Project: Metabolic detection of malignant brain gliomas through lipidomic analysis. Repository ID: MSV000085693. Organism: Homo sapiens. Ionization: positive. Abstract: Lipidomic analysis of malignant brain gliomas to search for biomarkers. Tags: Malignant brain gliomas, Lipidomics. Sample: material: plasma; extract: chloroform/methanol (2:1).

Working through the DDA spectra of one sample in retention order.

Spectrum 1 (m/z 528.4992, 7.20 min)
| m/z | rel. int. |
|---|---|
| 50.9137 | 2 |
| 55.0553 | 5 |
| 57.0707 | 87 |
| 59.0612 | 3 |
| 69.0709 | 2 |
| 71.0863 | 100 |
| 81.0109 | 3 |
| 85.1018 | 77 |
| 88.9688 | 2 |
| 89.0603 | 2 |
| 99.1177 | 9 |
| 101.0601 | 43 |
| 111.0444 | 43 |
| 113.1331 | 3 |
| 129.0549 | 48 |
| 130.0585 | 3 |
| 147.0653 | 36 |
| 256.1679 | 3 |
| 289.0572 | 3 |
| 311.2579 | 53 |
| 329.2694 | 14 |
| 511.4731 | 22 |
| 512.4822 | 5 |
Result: Ion C32H66NO4+, likely [M+NH4]+ of C32H62O4; structure open. Likely class: Fatty Acyls. Confidence 0.99.
Structure candidates for C32H62O4 [M+NH4]+, most likely first: bis(11-methyldodecyl) hexanedioate, CC(C)CCCCCCCCCCOC(=O)CCCCC(=O)OCCCCCCCCCCC(C)C: 0.23; ditridecyl hexanedioate, CCCCCCCCCCCCCOC(=O)CCCCC(=O)OCCCCCCCCCCCCC: 0.06; bis(3-butylnonyl) hexanedioate, CCCCCCC(CCCC)CCOC(=O)CCCCC(=O)OCCC(CCCC)CCCCCC: 0.05; something else: 0.66
Assigned peaks: 511.4731 C32H63O4+; 329.2694 C19H37O4+; 147.0653 C6H11O4+; 129.0549 C6H9O3+; 111.0444 C6H7O2+; 101.0601 C5H9O2+; 99.1177 C7H15+; 85.1018 C6H13+; 71.0863 C5H11+; 57.0707 C4H9+; 55.0553 C4H7+

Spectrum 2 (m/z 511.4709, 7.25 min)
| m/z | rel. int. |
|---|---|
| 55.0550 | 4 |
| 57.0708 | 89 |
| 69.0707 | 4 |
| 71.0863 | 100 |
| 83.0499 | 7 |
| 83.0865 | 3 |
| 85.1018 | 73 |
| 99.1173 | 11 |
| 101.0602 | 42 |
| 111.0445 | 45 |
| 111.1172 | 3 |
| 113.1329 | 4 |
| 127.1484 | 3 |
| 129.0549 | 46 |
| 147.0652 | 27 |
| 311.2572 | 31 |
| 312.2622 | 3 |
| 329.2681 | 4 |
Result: The ion is C32H63O4+. Likely class: Fatty Acyls. Confidence 0.98.
Assigned peaks: 311.2572 C19H35O3+; 147.0652 C6H11O4+; 129.0549 C6H9O3+; 111.0445 C6H7O2+; 101.0602 C5H9O2+; 99.1173 C7H15+; 85.1018 C6H13+; 83.0499 C5H7O+; 71.0863 C5H11+; 57.0708 C4H9+; 55.0550 C4H7+

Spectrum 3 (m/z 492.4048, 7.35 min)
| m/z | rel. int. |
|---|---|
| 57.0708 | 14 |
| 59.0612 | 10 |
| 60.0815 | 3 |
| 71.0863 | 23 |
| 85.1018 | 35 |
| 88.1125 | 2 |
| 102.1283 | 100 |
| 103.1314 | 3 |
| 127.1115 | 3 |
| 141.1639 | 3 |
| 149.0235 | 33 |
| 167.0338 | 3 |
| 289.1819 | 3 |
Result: The ion is C30H54NO4+. Likely class: Benzene and substituted derivatives. Confidence 0.97.
Assigned peaks: 149.0235 C8H5O3+; 85.1018 C6H13+; 71.0863 C5H11+; 57.0708 C4H9+

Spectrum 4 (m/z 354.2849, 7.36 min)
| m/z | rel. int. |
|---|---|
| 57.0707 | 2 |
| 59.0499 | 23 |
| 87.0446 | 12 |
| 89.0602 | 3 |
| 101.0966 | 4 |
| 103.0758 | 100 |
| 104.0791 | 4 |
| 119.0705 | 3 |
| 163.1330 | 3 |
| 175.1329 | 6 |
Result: Ion C17H40NO6+, likely [M+NH4]+ of C17H36O6; structure open. Likely class: Organooxygen compounds. Confidence 0.95.
Structure candidates for C17H36O6 [M+NH4]+, most likely first: CCCCOCCOCCOCOCCOCCOCCCC: 0.42; something else: 0.58
Assigned peaks: 175.1329 C9H19O3+; 103.0758 C5H11O2+; 87.0446 C4H7O2+; 59.0499 C3H7O+

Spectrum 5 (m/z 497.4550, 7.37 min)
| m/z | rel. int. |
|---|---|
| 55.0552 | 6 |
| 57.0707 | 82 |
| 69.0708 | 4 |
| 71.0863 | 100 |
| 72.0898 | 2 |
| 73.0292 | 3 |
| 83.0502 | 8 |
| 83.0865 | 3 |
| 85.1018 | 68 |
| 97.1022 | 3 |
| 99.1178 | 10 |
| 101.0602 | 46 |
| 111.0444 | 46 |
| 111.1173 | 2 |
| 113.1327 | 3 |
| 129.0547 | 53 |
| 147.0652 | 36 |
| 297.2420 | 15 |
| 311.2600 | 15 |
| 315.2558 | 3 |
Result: The ion is C31H61O4+. Likely class: Fatty Acyls. Confidence 0.99.
Assigned peaks: 311.2600 C19H35O3+; 297.2420 C18H33O3+; 147.0652 C6H11O4+; 129.0547 C6H9O3+; 111.0444 C6H7O2+; 101.0602 C5H9O2+; 99.1178 C7H15+; 85.1018 C6H13+; 83.0502 C5H7O+; 71.0863 C5H11+; 69.0708 C5H9+; 57.0707 C4H9+; 55.0552 C4H7+

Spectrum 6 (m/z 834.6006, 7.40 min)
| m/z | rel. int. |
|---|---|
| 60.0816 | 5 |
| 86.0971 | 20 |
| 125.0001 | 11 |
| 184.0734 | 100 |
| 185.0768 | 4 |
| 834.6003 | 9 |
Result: Level 3: PC 40:6 | C48H84NO8P | [M+H]+.
Assigned peaks: 834.6003 C48H85NO8P+ precursor; 125.0001 C2H6O4P+; 86.0971 C5H12N+; 60.0816 C3H10N+

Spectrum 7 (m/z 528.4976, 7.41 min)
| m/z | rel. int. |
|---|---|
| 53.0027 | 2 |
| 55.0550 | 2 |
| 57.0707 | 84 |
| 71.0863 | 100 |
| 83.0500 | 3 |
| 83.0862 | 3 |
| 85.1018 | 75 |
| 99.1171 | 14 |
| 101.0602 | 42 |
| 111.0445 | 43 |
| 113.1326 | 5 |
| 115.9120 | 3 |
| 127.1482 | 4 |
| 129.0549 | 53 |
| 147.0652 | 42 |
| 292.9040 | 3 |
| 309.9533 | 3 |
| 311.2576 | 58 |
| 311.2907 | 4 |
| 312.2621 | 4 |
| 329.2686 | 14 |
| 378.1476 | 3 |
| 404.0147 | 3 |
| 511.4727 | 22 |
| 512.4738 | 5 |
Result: Ion C32H66NO4+, likely [M+NH4]+ of C32H62O4; structure open. Likely class: Fatty Acyls. Confidence 0.99.
Structure candidates for C32H62O4 [M+NH4]+, most likely first: bis(11-methyldodecyl) hexanedioate, CC(C)CCCCCCCCCCOC(=O)CCCCC(=O)OCCCCCCCCCCC(C)C: 0.23; ditridecyl hexanedioate, CCCCCCCCCCCCCOC(=O)CCCCC(=O)OCCCCCCCCCCCCC: 0.06; bis(3-butylnonyl) hexanedioate, CCCCCCC(CCCC)CCOC(=O)CCCCC(=O)OCCC(CCCC)CCCCCC: 0.05; something else: 0.66
Assigned peaks: 511.4727 C32H63O4+; 329.2686 C19H37O4+; 147.0652 C6H11O4+; 129.0549 C6H9O3+; 113.1326 C8H17+; 111.0445 C6H7O2+; 101.0602 C5H9O2+; 99.1171 C7H15+; 85.1018 C6H13+; 71.0863 C5H11+; 57.0707 C4H9+

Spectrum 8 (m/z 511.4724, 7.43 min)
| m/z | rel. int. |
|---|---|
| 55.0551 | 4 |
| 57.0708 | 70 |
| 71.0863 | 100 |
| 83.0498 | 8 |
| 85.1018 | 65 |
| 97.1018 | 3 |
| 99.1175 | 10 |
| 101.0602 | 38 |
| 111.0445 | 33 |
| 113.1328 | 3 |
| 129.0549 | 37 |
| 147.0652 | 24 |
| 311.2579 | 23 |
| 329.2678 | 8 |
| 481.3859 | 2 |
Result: The ion is C32H63O4+. Likely class: Fatty Acyls. Confidence 0.98.
Assigned peaks: 329.2678 C19H37O4+; 311.2579 C19H35O3+; 147.0652 C6H11O4+; 129.0549 C6H9O3+; 111.0445 C6H7O2+; 101.0602 C5H9O2+; 99.1175 C7H15+; 85.1018 C6H13+; 83.0498 C5H7O+; 71.0863 C5H11+; 57.0708 C4H9+

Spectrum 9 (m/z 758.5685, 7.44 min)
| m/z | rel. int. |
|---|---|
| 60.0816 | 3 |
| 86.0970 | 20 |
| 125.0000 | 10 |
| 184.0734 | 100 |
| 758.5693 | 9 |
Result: Lipid: PC 34:2 (C42H80NO8P, [M+H]+).
Assigned peaks: 758.5693 C42H81NO8P+ precursor; 125.0000 C2H6O4P+; 86.0970 C5H12N+

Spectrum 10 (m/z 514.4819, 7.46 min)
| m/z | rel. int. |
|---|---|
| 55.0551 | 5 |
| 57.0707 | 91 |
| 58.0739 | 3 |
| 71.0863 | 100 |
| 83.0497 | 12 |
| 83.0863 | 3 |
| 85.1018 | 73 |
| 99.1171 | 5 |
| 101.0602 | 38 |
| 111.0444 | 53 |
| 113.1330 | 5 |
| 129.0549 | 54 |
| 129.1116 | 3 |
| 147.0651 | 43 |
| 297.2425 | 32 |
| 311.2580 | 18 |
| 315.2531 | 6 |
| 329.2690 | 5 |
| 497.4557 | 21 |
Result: Ion C31H64NO4+, likely [M+NH4]+ of C31H60O4; structure open. Likely class: Fatty Acyls. Confidence 0.99.
Structure candidates for C31H60O4 [M+NH4]+, most likely first: 1-O-dodecyl 6-O-tridecyl hexanedioate, CCCCCCCCCCCCCOC(=O)CCCCC(=O)OCCCCCCCCCCCC: 0.11; CC(C)CCCCCCCCCCOC(=O)CCCCC(=O)OCCCCCCCCCC(C)C (in silico): 0.04; something else: 0.85
Assigned peaks: 497.4557 C31H61O4+; 329.2690 C19H37O4+; 315.2531 C18H35O4+; 147.0651 C6H11O4+; 129.0549 C6H9O3+; 113.1330 C8H17+; 111.0444 C6H7O2+; 101.0602 C5H9O2+; 99.1171 C7H15+; 85.1018 C6H13+; 83.0497 C5H7O+; 71.0863 C5H11+; 57.0707 C4H9+; 55.0551 C4H7+

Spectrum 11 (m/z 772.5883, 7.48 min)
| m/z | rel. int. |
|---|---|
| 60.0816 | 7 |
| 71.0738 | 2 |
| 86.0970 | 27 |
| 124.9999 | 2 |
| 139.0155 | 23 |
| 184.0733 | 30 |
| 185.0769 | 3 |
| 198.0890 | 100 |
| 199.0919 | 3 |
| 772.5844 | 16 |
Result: The ion is C43H83NO8P+. Likely class: Glycerophospholipids. Confidence 0.99.
Structure candidates for C43H83NO8P [M]+, most likely first: CCCCCC=CCC=CCCCCCCCC(=O)OC(COC(=O)CCCCCCCCCCCCCCC)COP(=O)(OC)OCC[N+](C)(C)C (in silico): 0.16; something else: 0.84
Assigned peaks: 772.5844 C43H83NO8P+ precursor; 198.0890 C6H17NO4P+; 139.0155 C3H8O4P+; 86.0970 C5H12N+; 60.0816 C3H10N+

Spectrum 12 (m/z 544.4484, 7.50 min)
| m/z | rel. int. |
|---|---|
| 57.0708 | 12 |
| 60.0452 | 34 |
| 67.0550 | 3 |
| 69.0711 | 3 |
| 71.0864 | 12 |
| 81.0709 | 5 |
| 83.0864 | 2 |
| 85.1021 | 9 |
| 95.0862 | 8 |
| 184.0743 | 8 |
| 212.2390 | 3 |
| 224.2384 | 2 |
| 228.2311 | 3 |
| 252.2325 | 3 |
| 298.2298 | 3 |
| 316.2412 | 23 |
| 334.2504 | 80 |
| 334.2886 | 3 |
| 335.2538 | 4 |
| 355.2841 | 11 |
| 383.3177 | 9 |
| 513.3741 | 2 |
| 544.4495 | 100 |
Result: Formula only (level 4): ion C31H63NO4P+; adduct uncertain.
Assigned peaks: 544.4495 C31H63NO4P+ precursor; 334.2504 C17H37NO3P+; 95.0862 C7H11+; 85.1021 C6H13+; 81.0709 C6H9+; 71.0864 C5H11+; 69.0711 C5H9+; 67.0550 C5H7+; 60.0452 C2H6NO+; 57.0708 C4H9+

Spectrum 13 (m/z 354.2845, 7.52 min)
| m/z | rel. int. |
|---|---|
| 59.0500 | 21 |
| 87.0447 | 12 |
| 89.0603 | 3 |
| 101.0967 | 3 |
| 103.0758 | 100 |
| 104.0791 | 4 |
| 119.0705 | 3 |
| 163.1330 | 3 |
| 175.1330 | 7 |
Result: Ion C17H40NO6+, likely [M+NH4]+ of C17H36O6; structure open. Likely class: Organooxygen compounds. Confidence 0.95.
Structure candidates for C17H36O6 [M+NH4]+, most likely first: CCCCOCCOCCOCOCCOCCOCCCC: 0.42; something else: 0.58
Assigned peaks: 175.1330 C9H19O3+; 103.0758 C5H11O2+; 87.0447 C4H7O2+; 59.0500 C3H7O+

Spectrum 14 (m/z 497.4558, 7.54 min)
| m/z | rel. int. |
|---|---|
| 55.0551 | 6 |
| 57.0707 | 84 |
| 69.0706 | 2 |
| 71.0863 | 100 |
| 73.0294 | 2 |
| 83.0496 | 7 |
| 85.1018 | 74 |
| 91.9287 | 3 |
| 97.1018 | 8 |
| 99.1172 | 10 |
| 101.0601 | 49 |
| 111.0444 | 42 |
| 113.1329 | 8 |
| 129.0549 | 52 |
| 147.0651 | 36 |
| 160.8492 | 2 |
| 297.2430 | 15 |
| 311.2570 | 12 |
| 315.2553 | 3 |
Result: The ion is C31H61O4+. Likely class: Fatty Acyls. Confidence 0.99.
Assigned peaks: 311.2570 C19H35O3+; 297.2430 C18H33O3+; 147.0651 C6H11O4+; 129.0549 C6H9O3+; 113.1329 C8H17+; 111.0444 C6H7O2+; 101.0601 C5H9O2+; 99.1172 C7H15+; 97.1018 C7H13+; 85.1018 C6H13+; 83.0496 C5H7O+; 71.0863 C5H11+; 57.0707 C4H9+; 55.0551 C4H7+

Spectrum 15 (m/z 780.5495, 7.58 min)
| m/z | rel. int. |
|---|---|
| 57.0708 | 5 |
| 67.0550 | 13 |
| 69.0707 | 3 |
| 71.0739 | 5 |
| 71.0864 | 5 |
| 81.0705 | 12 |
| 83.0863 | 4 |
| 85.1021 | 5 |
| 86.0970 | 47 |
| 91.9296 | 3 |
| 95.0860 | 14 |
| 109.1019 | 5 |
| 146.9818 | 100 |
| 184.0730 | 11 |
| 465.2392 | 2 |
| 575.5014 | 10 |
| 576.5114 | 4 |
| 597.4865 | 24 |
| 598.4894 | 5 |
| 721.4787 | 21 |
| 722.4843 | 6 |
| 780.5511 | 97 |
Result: The ion is C42H80NNaO8P+. Likely class: Glycerophospholipids. Confidence 0.96.
Assigned peaks: 780.5511 C42H80NNaO8P+ precursor; 721.4787 C39H71NaO8P+; 146.9818 C2H5NaO4P+; 109.1019 C8H13+; 95.0860 C7H11+; 86.0970 C5H12N+; 85.1021 C6H13+; 83.0863 C6H11+; 81.0705 C6H9+; 71.0864 C5H11+; 67.0550 C5H7+; 57.0708 C4H9+

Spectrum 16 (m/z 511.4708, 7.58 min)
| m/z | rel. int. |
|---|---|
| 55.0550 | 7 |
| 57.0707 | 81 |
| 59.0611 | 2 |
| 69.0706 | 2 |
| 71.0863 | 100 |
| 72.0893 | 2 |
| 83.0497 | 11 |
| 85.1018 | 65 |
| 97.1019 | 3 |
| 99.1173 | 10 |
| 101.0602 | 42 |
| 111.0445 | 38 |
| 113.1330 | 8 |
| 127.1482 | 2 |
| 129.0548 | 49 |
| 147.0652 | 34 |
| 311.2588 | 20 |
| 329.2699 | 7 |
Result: The ion is C32H63O4+. Likely class: Fatty Acyls. Confidence 0.98.
Assigned peaks: 329.2699 C19H37O4+; 311.2588 C19H35O3+; 147.0652 C6H11O4+; 129.0548 C6H9O3+; 113.1330 C8H17+; 111.0445 C6H7O2+; 101.0602 C5H9O2+; 99.1173 C7H15+; 85.1018 C6H13+; 83.0497 C5H7O+; 71.0863 C5H11+; 57.0707 C4H9+; 55.0550 C4H7+

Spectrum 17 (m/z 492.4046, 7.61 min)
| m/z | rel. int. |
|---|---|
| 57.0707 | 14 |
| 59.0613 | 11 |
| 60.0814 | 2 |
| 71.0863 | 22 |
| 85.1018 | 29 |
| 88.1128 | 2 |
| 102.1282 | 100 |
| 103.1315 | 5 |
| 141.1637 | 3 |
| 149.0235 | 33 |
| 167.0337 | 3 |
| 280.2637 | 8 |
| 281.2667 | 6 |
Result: The ion is C30H54NO4+. Likely class: Benzene and substituted derivatives. Confidence 0.97.
Assigned peaks: 280.2637 C18H34NO+; 149.0235 C8H5O3+; 85.1018 C6H13+; 71.0863 C5H11+; 57.0707 C4H9+

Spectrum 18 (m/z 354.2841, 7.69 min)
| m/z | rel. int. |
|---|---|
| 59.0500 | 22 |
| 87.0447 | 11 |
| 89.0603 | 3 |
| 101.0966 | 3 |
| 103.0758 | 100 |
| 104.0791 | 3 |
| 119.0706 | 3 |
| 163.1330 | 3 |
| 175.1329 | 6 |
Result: Ion C17H40NO6+, likely [M+NH4]+ of C17H36O6; structure open. Likely class: Organooxygen compounds. Confidence 0.95.
Structure candidates for C17H36O6 [M+NH4]+, most likely first: CCCCOCCOCCOCOCCOCCOCCCC: 0.42; something else: 0.58
Assigned peaks: 175.1329 C9H19O3+; 103.0758 C5H11O2+; 87.0447 C4H7O2+; 59.0500 C3H7O+

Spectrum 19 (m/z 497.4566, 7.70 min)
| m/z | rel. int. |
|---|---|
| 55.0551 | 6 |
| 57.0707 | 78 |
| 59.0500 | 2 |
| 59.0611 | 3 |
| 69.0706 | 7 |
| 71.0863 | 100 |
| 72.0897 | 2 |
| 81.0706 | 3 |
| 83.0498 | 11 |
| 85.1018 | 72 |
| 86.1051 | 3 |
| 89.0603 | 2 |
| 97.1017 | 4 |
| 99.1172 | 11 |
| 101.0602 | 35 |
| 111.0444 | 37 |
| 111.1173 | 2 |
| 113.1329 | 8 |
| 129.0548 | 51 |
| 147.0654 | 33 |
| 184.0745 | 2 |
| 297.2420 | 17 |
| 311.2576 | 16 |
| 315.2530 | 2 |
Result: The ion is C31H61O4+. Likely class: Fatty Acyls. Confidence 0.99.
Assigned peaks: 311.2576 C19H35O3+; 297.2420 C18H33O3+; 147.0654 C6H11O4+; 129.0548 C6H9O3+; 113.1329 C8H17+; 111.0444 C6H7O2+; 101.0602 C5H9O2+; 99.1172 C7H15+; 85.1018 C6H13+; 83.0498 C5H7O+; 71.0863 C5H11+; 69.0706 C5H9+; 57.0707 C4H9+; 55.0551 C4H7+

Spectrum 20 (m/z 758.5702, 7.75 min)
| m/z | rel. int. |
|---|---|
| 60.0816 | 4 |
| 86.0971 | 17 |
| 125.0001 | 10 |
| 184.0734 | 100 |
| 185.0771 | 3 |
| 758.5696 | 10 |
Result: Fragments are those of a phosphatidylcholine. Mass fits PC 34:2, C42H80NO8P, as [M+H]+.
Assigned peaks: 758.5696 C42H81NO8P+ precursor; 125.0001 C2H6O4P+; 86.0971 C5H12N+

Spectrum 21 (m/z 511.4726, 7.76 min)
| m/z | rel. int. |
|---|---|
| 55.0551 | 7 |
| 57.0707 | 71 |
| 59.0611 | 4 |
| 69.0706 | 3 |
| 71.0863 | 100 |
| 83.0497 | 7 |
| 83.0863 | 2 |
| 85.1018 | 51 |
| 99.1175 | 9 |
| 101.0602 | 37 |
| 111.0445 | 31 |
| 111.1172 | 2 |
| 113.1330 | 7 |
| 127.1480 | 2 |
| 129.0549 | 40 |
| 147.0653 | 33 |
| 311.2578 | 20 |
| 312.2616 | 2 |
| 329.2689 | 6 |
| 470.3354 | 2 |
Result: The ion is C32H63O4+. Likely class: Fatty Acyls. Confidence 0.98.
Assigned peaks: 329.2689 C19H37O4+; 311.2578 C19H35O3+; 147.0653 C6H11O4+; 129.0549 C6H9O3+; 113.1330 C8H17+; 111.0445 C6H7O2+; 101.0602 C5H9O2+; 99.1175 C7H15+; 85.1018 C6H13+; 83.0497 C5H7O+; 71.0863 C5H11+; 57.0707 C4H9+; 55.0551 C4H7+

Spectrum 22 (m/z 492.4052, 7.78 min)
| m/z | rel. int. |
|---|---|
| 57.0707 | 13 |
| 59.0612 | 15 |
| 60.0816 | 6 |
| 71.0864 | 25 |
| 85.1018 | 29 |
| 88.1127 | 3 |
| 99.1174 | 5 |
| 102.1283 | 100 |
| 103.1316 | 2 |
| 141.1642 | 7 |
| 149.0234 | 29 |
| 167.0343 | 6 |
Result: The ion is C30H54NO4+. Likely class: Benzene and substituted derivatives. Confidence 0.97.
Assigned peaks: 167.0343 C8H7O4+; 149.0234 C8H5O3+; 141.1642 C10H21+; 99.1174 C7H15+; 85.1018 C6H13+; 71.0864 C5H11+; 57.0707 C4H9+
